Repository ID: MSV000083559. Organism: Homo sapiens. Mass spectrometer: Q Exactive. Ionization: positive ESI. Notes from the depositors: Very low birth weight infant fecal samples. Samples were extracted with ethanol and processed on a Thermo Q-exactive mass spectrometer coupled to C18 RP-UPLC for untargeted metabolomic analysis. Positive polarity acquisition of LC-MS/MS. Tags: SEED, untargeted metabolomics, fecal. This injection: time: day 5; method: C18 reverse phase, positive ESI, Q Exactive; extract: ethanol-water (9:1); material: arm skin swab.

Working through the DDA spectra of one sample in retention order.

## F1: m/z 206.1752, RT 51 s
STRONG [>25%]: 143.107 [C8H15O2+ loss of C2H9NO] 125.096 [C8H13O+ loss of C2H11NO2] 149.096 107.086 [C8H11+ loss of C2H13NO3] 188.070 146.060 | WEAK [<25%]: 182.060 99.044 [C5H7O2+ loss of C5H17NO] 71.050 [C4H7O+ loss of C6H17NO2] 109.065 [C7H9O+ loss of C3H15NO2] 85.065 [C5H9O+ loss of C5H15NO2] 165.055 199.064 95.049 [C6H7O+ loss of C4H17NO2] 141.091 191.065 189.074 166.050 144.110 170.090 121.065 153.031 97.065 [C6H9O+ loss of C4H15NO2] 125.060 123.080 149.023 163.112 105.033 118.047 175.051 187.071 142.094 153.055 95.086 [C7H11+ loss of C3H13NO3] 163.941 197.066
Assignment: Ion C10H24NO3+, likely [M+NH4]+ of C10H20O3; structure open.

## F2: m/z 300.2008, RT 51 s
STRONG [>25%]: 87.044 [C4H7O2+] 219.123 [C10H19O5+ loss of C2H11NO2] 89.060 [C4H9O2+] 239.149 [C10H23O6+ loss of C2H7NO] | WEAK [<25%]: 133.086 [C6H13O3+ loss of C6H17NO4] 131.070 [C6H11O3+ loss of C6H19NO4] 237.133 [C10H21O6+ loss of C2H9NO] 170.058 140.069 278.108 171.062 187.076 137.060 95.085 121.065
Assignment: Ion C12H30NO7+, likely [M+NH4]+ of C12H26O7; structure open. Class: Organooxygen compounds.
Chance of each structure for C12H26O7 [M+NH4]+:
  Hexaethylene glycol, OCCOCCOCCOCCOCCOCCO, p=0.29
  other, p=0.71

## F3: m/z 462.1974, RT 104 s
STRONG [>25%]: 127.039 [C6H7O3+] 103.039 [C4H7O3+] 145.050 [C6H9O4+] 85.029 [C4H5O2+] 163.060 [C6H11O5+] | WEAK [<25%]: 97.029 [C5H5O2+] 109.028 [C6H5O2+] 99.044 [C5H7O2+] 307.102 271.081 128.042 187.060 121.065 [C8H9O+] 447.349 289.091 81.034 [C5H5O+] 169.049 146.053 87.044 [C4H7O2+] 69.034 164.064
Assignment: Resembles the [M+NH4]+ spectrum of 2-(hydroxymethyl)-6-[[3,4,5-trihydroxy-6-(4-prop-2-enylphenoxy)oxan-2-yl]methoxy]oxane-3,4,5-triol (C=CCc1ccc(OC2OC(COC3OC(CO)C(O)C(O)C3O)C(O)C(O)C2O)cc1, m/z 476.2126); the precursor differs by -CH2. Likely C20H28O11, observed as [M+NH4]+. The scaffold is a hypothesis.

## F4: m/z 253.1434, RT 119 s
STRONG [>25%]: 217.123 [C14H17O2+ loss of 2 H2O] 121.065 [C8H9O+ loss of C6H12O3] 235.133 [C14H19O3+ loss of H2O] 253.142 [C14H21O4+ (precursor)] 211.076 109.065 [C7H9O+ loss of C7H12O3] 199.112 [C14H15O+ loss of 3 H2O] 235.076 147.117 [C11H15+ loss of C3H6O4] 93.070 [C7H9+ loss of C7H12O4] 81.070 [C6H9+ loss of C8H12O4] 189.128 [C13H17O+ loss of CH2O2 + H2O] 175.112 [C12H15O+ loss of C2H6O3] | WEAK [<25%]: 107.086 [C8H11+ loss of C6H10O4] 127.075 [C7H11O2+ loss of C7H10O2] 171.117 [C13H15+ loss of CH6O4] 99.044 [C5H7O2+ loss of C9H14O2] 157.101 [C12H13+ loss of C2H8O4] 218.126 97.065 [C6H9O+ loss of C8H12O3] 95.086 [C7H11+ loss of C7H10O4] 105.070 [C8H9+ loss of C6H12O4] 193.122 [C12H17O2+ loss of C2H4O2] 195.102 [C11H15O3+ loss of C3H6O] 95.049 [C6H7O+ loss of C8H14O3] 179.070 [C10H11O3+ loss of C4H10O] 135.081 [C9H11O+ loss of C5H10O3] 123.081 [C8H11O+ loss of C6H10O3] 161.132 [C12H17+ loss of C2H4O4] 207.138 [C13H19O2+ loss of CH2O2] 119.086 [C9H11+ loss of C5H10O4] 172.097 125.096 [C8H13O+ loss of C6H8O3] 236.137 147.081 [C10H11O+ loss of C4H10O3] 177.091 [C11H13O2+ loss of C3H8O2]
Assignment: Ion formula C14H21O4+; adduct and structure open.

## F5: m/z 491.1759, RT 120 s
STRONG [>25%]: 185.081 [C9H13O4+] 127.039 [C6H7O3+] 103.039 [C4H7O3+] 145.050 [C6H9O4+] 85.029 [C4H5O2+] 153.055 [C8H9O3+] | WEAK [<25%]: 216.123 163.060 [C6H11O5+] 293.101 [C15H17O6+ loss of C6H14O7] 99.044 [C5H7O2+] 275.091 109.028 [C6H5O2+] 209.081 [C11H13O4+] 123.117 [C9H15+] 227.091 [C11H15O5+] 251.091 [C13H15O5+] 97.028 [C5H5O2+] 276.145 258.133 167.071 [C9H11O3+] 186.085 159.066 [C7H11O4+] 181.050 [C9H9O4+] 169.050 [C8H9O4+] 295.133 [C19H19O3+ loss of C2H12O10] 81.070 [C6H9+] 187.060 [C8H11O5+] 447.347 84.081 217.126 128.042 197.081 [C10H13O4+] 237.091 [C16H13O2+] 87.044 [C4H7O2+] 154.062 223.096
Assignment: Ion C21H31O13+, likely [M+H]+ of C21H30O13; structure open. Class: Saccharolipids.
Chance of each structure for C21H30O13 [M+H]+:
  COc1cc(OC2OC(COC(=O)CC(C)(O)CC(=O)O)C(O)C(O)C2O)cc(OC)c1OC (in silico), p=0.21
  other, p=0.79

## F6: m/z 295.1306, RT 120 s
STRONG [>25%]: 253.086 [C16H13O3+ loss of C3H6] 211.076 [C14H11O2+ loss of C5H8O] 277.121 237.091 [C16H13O2+ loss of C3H6O] 235.076 [C16H11O2+ loss of C3H8O] 249.091 [C17H13O2+ loss of C2H6O] 199.076 [C13H11O2+ loss of C6H8O] 209.117 | WEAK [<25%]: 174.121 278.123 259.109 99.044 [C5H7O2+ loss of C14H12O] 125.060 [C7H9O2+ loss of C12H10O] 109.101 [C8H13+ loss of C11H6O3] 95.086 [C7H11+] 254.090 212.079 225.091 [C15H13O2+ loss of C4H6O] 125.096 [C8H13O+ loss of C11H6O2] 97.065 [C6H9O+ loss of C13H10O2] 81.070 [C6H9+] 195.101 [C11H15O3+ loss of C8H4] 238.095 173.118 95.049 [C6H7O+] 149.096 [C10H13O+ loss of C9H6O2] 151.039 [C8H7O3+ loss of C11H12] 67.055 [C5H7+] 267.138 [C18H19O2+ loss of CO] 236.080 121.101 276.155 107.086 [C8H11+ loss of C11H8O3] 123.081 [C8H11O+ loss of C11H8O2] 219.082 [C16H11O+ loss of C3H8O2] 127.112
Assignment: Ion C19H19O3+, likely [M+H]+ of C19H18O3; structure open.
Chance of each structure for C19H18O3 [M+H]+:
  O=C1C=CCCc2ccc(O)c(c2)-c2cc(ccc2O)CC1, p=0.31
  O=C1C=CCCCc2ccc(O)c(c2)-c2cc(ccc2O)C1, p=0.09
  other, p=0.60

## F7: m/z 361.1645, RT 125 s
STRONG [>25%]: 181.050 [C9H9O4+ loss of C11H16O2] 181.086 [C10H13O3+ loss of C10H12O3] 189.091 [C12H13O2+ loss of C8H12O4] 167.070 [C9H11O3+ loss of C11H14O3] 163.076 [C10H11O2+ loss of C10H14O4] 143.107 [C8H15O2+] 125.096 [C8H13O+] 151.076 [C9H11O2+] 161.060 [C10H9O2+] 137.060 [C8H9O2+] 99.044 [C5H7O2+] 285.111 [C17H17O4+ loss of C3H8O2] 107.086 [C8H11+] | WEAK [<25%]: 59.050 [C3H7O+] 121.065 [C8H9O+] 153.091 [C9H13O2+] 109.065 [C7H9O+] 125.060 [C7H9O2+] 95.049 [C6H7O+] 309.169 93.070 [C7H9+] 165.091 [C10H13O2+ loss of C10H12O4] 107.049 [C7H7O+] 95.086 [C7H11+] 123.081 [C8H11O+] 161.096 [C11H13O+] 97.065 [C6H9O+] 207.102 [C12H15O3+ loss of C8H10O3] 149.060 [C9H9O2+] 141.091 [C8H13O2+] 157.065 [C11H9O+] 361.168 [C20H25O6+ (precursor)] 83.050 [C5H7O+] 137.096 [C9H13O+] 71.049 [C4H7O+] 109.101 [C8H13+]
Assignment: Ion formula C20H25O6+; adduct and structure open.

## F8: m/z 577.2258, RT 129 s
STRONG [>25%]: 577.226 [C27H38NaO12+ (precursor)] 151.039 [C8H7O3+] | WEAK [<25%]: 316.061 89.060 [C4H9O2+] 169.050 [C8H9O4+] 243.084 [C9H16NaO6+] 189.052 [C9H10NaO3+] 267.157 [C13H24NaO4+] 133.086 [C6H13O3+] 87.044 [C4H7O2+] 445.182 [C22H30NaO8+ loss of C5H8O4] 152.043 101.060 286.049 333.131 304.059 125.060
Assignment: Ion C27H38NaO12+, likely [M+Na]+ of C27H38O12; structure open.
Chance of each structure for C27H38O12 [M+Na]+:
  Ssioriside, COc1cc(CC(CO)C(COC2OCC(O)C(O)C2O)Cc2cc(OC)c(O)c(OC)c2)cc(OC)c1O, p=0.33
  other, p=0.67

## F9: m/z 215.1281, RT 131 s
STRONG [>25%]: 133.101 [C10H13+ loss of CH6O4] 151.112 [C10H15O+ loss of CH2O2 + H2O] 215.128 [C11H19O4+ (precursor)] 109.101 [C8H13+ loss of C3H6O4] | WEAK [<25%]: 123.081 151.076 179.107 [C11H15O2+ loss of 2 H2O] 91.054 [C7H7+ loss of C4H12O4] 161.096 [C11H13O+ loss of 3 H2O] 105.070 [C8H9+ loss of C3H10O4] 81.070 [C6H9+ loss of C5H10O4] 107.086 [C8H11+ loss of C3H8O4] 134.105 67.055 [C5H7+ loss of C6H12O4] 197.117 [C11H17O3+ loss of H2O] 95.086 [C7H11+ loss of C4H8O4] 169.123 [C10H17O2+ loss of CH2O2] 93.070 [C7H9+ loss of C4H10O4] 152.115 127.112 123.117 [C9H15+ loss of C2H4O4] 155.107 119.086 [C9H11+ loss of C2H8O4] 79.054 [C6H7+ loss of C5H12O4] 69.070 [C5H9+ loss of C6H10O4] 71.049 [C4H7O+ loss of C7H12O3] 143.086 [C11H11+ loss of H8O4] 83.049 [C5H7O+ loss of C6H12O3] 141.091 109.065 [C7H9O+ loss of C4H10O3] 95.049 [C6H7O+ loss of C5H12O3] 137.096 99.044 [C5H7O2+ loss of C6H12O2] 85.065 [C5H9O+ loss of C6H10O3]
Assignment: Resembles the [M+H]+ spectrum of Dodecanedioic acid (O=C(O)CCCCCCCCCCC(=O)O, m/z 231.1591); the precursor differs by -CH4. Ion C11H19O4+, neutral C11H18O4. Treat the relationship as a lead only.

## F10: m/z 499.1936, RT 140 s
STRONG [>25%]: 499.194 [C25H32NaO9+ (precursor)] | WEAK [<25%]: 151.039 [C8H7O3+] 152.042 169.050 [C8H9O4+] 185.081 [C9H13O4+] 89.060 [C4H9O2+] 186.084 153.044 296.084 87.044 [C4H7O2+] 170.053 153.055 [C8H9O3+] 81.034 [C5H5O+] 140.068
Assignment: Ion C25H32NaO9+, likely [M+Na]+ of C25H32O9; structure open. This ion alone may not settle the call.

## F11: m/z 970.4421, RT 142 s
STRONG [>25%]: 297.148 [C19H21O3+] 279.138 [C19H19O2+] | WEAK [<25%]: 298.151 237.091 [C16H13O2+] 315.158 [C19H23O4+] 251.108 [C17H15O2+] 223.075 [C15H11O2+] 280.141 211.076 852.317 725.133 806.703 315.371 605.220 453.979 859.251 316.717 122.997
Assignment: Ion C50H68NO18+, likely [2M+NH4]+ of C25H32O9; structure open. This ion alone may not settle the call.

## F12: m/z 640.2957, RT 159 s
STRONG [>25%]: 127.039 [C6H7O3+] 103.039 [C4H7O3+] 145.050 [C6H9O4+] 85.029 [C4H5O2+] 163.060 [C6H11O5+] | WEAK [<25%]: 97.029 [C5H5O2+] 99.044 [C5H7O2+] 123.044 [C7H7O2+] 109.028 [C6H5O2+] 107.049 [C7H7O+] 307.103 [C12H19O9+] 289.091 [C12H17O8+] 187.060 [C8H11O5+] 128.043 181.049 [C9H9O4+] 299.164 [C19H23O3+] 365.176 271.082 [C12H15O7+] 69.034 [C4H5O+] 81.034 [C5H5O+] 447.347 407.186 205.070 [C8H13O6+] 389.174 247.081 [C10H15O7+] 167.070 323.164 89.060
Assignment: Ion C31H46NO13+, likely [M+NH4]+ of C31H42O13; structure open.

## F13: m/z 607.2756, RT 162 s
STRONG [>25%]: 103.039 [C4H7O3+] 145.050 [C6H9O4+] 85.029 [C4H5O2+] 127.039 [C6H7O3+] 107.049 [C7H7O+] | WEAK [<25%]: 163.060 [C6H11O5+] 109.029 [C6H5O2+] 187.112 [C13H15O+] 247.081 [C10H15O7+] 99.044 [C5H7O2+] 349.180 [C23H25O3+] 173.060 [C11H9O2+] 373.181 147.081 [C10H11O+] 197.060 [C13H9O2+] 307.169 [C21H23O2+] 391.190 131.049 [C9H7O+] 447.347 169.050 [C8H9O4+] 97.028 [C5H5O2+] 128.042 133.065 [C9H9O+] 187.061 [C8H11O5+] 189.127 [C13H17O+] 146.053 173.096 [C12H13O+] 104.042 57.034 [C3H5O+] 229.071 [C10H13O6+] 73.029 111.044 86.032 285.148 69.034 350.186
Assignment: Ion C31H43O12+, likely [M+H]+ of C31H42O12; structure open.
Chance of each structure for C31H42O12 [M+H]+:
  CC(O)(CC(=O)O)CC(=O)OCC1OC(OC(CCCCc2ccc(O)cc2)CCc2ccc(O)cc2)C(O)C(O)C1O (in silico), p=0.13
  other, p=0.87

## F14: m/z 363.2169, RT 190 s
STRONG [>25%]: 363.215 [C21H31O5+ (precursor)] 125.096 [C8H13O+] 263.201 [C17H27O2+ loss of C4H4O3] 95.086 [C7H11+] 107.086 [C8H11+] 109.101 [C8H13+] 67.055 [C5H7+] 81.070 [C6H9+] 93.070 [C7H9+] 97.101 [C7H13+] 189.112 [C9H17O4+ loss of C12H14O] 121.101 289.180 [C18H25O3+ loss of C3H6O2] 149.060 [C9H9O2+] 193.122 [C12H17O2+ loss of C9H14O3] 83.086 [C6H11+] 99.044 [C5H7O2+] 57.034 [C3H5O+] 153.091 [C9H13O2+] 133.101 [C10H13+] 135.117 [C10H15+] 79.054 [C6H7+] 119.086 [C9H11+] 291.195 [C18H27O3+ loss of C3H4O2] 135.081 [C9H11O+] 179.071 [C10H11O3+ loss of C11H20O2] 99.081 [C6H11O+] 55.055 [C4H7+] 159.081 [C11H11O+] 281.211 [C17H29O3+ loss of C4H2O2] 123.080 [C8H11O+] 147.117 [C11H15+] 85.065 [C5H9O+] 159.102 [C8H15O3+] 155.107 [C9H15O2+] 141.091 [C8H13O2+]
Assignment: Ion formula C21H31O5+; adduct and structure open.

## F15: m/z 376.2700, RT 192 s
STRONG [>25%]: 277.216 [C18H29O2+ loss of CH9NO4] 141.091 [C8H13O2+] 125.096 [C8H13O+] 189.112 [C9H17O4+ loss of C10H21NO2] 95.085 [C7H11+] 295.226 [C18H31O3+ loss of CH7NO3] 81.070 [C6H9+] 107.086 [C8H11+] 93.070 [C7H9+] 97.101 [C7H13+] 99.080 [C6H11O+] 109.101 [C8H13+] 121.101 123.080 [C8H11O+] 133.101 [C10H13+] | WEAK [<25%]: 67.055 [C5H7+] 147.117 [C11H15+] 71.086 [C5H11+] 119.086 [C9H11+] 85.065 [C5H9O+] 137.096 [C9H13O+] 165.127 [C11H17O+] 135.117 [C10H15+] 83.086 [C6H11+] 127.112 [C8H15O+] 99.044 [C5H7O2+] 161.132 [C12H17+] 151.112 [C10H15O+] 111.080 [C7H11O+] 278.220 163.112 [C11H15O+] 155.107 [C9H15O2+] 109.065 [C7H9O+] 149.096 [C10H13O+] 173.117 [C9H17O3+] 105.070 [C8H9+]
Assignment: Ion formula C19H38NO6+; adduct and structure open. This ion alone may not settle the call.

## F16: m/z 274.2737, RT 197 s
STRONG [>25%]: 274.274 [C16H36NO2+ (precursor)] | WEAK [<25%]: 88.076 106.086 256.264 [C16H34NO+ loss of H2O] 95.086 [C7H11+ loss of C9H25NO2] 57.070 [C4H9+] 133.101 119.086 70.065 81.070 [C6H9+ loss of C10H27NO2] 147.117 145.101 93.070 [C7H9+ loss of C9H27NO2] 139.076 257.191 71.086 [C5H11+] 69.070 [C5H9+] 107.085 [C8H11+ loss of C8H25NO2] 105.070 157.102 55.055 [C4H7+] 102.091 109.101 [C8H13+ loss of C8H23NO2] 159.117 149.096 121.101 131.086 91.054 163.112 67.055 [C5H7+] 135.081 83.086 [C6H11+ loss of C10H25NO2] 161.096 123.081 99.080 [C6H11O+ loss of C10H25NO] 189.127
Assignment: Ion formula C16H36NO2+; adduct and structure open.

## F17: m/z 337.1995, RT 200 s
STRONG [>25%]: 337.198 [C19H29O5+ (precursor)] | WEAK [<25%]: 107.086 [C8H11+] 107.049 [C7H7O+] 81.070 [C6H9+] 319.227 125.096 [C8H13O+] 93.070 [C7H9+] 121.101 95.085 [C7H11+] 319.190 [C19H27O4+ loss of H2O] 151.112 [C10H15O+ loss of C9H14O4] 109.101 [C8H13+] 119.085 [C9H11+] 85.065 [C5H9O+] 99.081 133.101 [C10H13+] 83.085 [C6H11+] 123.080 [C8H11O+] 149.097 [C10H13O+ loss of C9H16O4] 179.106 [C11H15O2+ loss of C8H14O3] 209.078 71.086 109.065 [C7H9O+] 127.076 [C7H11O2+] 195.101 [C11H15O3+ loss of C8H14O2] 221.118 [C13H17O3+ loss of C6H12O2] 69.070 [C5H9+] 167.107 [C10H15O2+ loss of C9H14O3] 135.081 [C9H11O+] 95.049 [C6H7O+] 111.081 [C7H11O+] 153.091 [C9H13O2+ loss of C10H16O3] 209.117 105.070 [C8H9+] 99.044 [C5H7O2+] 147.117 [C11H15+ loss of C8H14O5]
Assignment: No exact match. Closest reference: FA 18:3;O2 ([M+H-H2O]+ 293.2111), shifted by +43.9898 (+CO2). That gives C19H29O5+. The link is tentative.

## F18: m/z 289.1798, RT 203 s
STRONG [>25%]: 289.180 [C18H25O3+ (precursor)] 159.081 [C11H11O+ loss of C7H14O2] | WEAK [<25%]: 271.169 [C18H23O2+ loss of H2O] 81.070 [C6H9+] 57.034 [C3H5O+] 95.086 [C7H11+ loss of C11H14O3] 83.086 [C6H11+] 97.101 [C7H13+ loss of C11H12O3] 119.086 [C9H11+ loss of C9H14O3] 69.070 [C5H9+] 233.154 67.055 [C5H7+] 109.101 [C8H13+ loss of C10H12O3] 135.081 [C9H11O+ loss of C9H14O2] 55.055 [C4H7+] 133.101 [C10H13+ loss of C8H12O3] 107.086 [C8H11+ loss of C10H14O3] 79.054 [C6H7+] 93.070 [C7H9+ loss of C11H16O3] 123.081 [C8H11O+ loss of C10H14O2] 149.060 105.070 [C8H9+ loss of C10H16O3] 217.196 125.096 [C8H13O+ loss of C10H12O2] 99.080 91.054 [C7H7+ loss of C11H18O3] 147.117 [C11H15+ loss of C7H10O3] 107.049 [C7H7O+ loss of C11H18O2] 109.065 [C7H9O+ loss of C11H16O2] 123.117 [C9H15+ loss of C9H10O3] 161.097 71.049 [C4H7O+] 147.080 [C10H11O+ loss of C8H14O2] 71.086 131.086 [C10H11+ loss of C8H14O3] 121.101
Assignment: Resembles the [M+H-H2O]+ spectrum of FA 18:3;O2 (m/z 293.2111); the precursor differs by -H4. That gives C18H25O3+. The scaffold is a hypothesis.
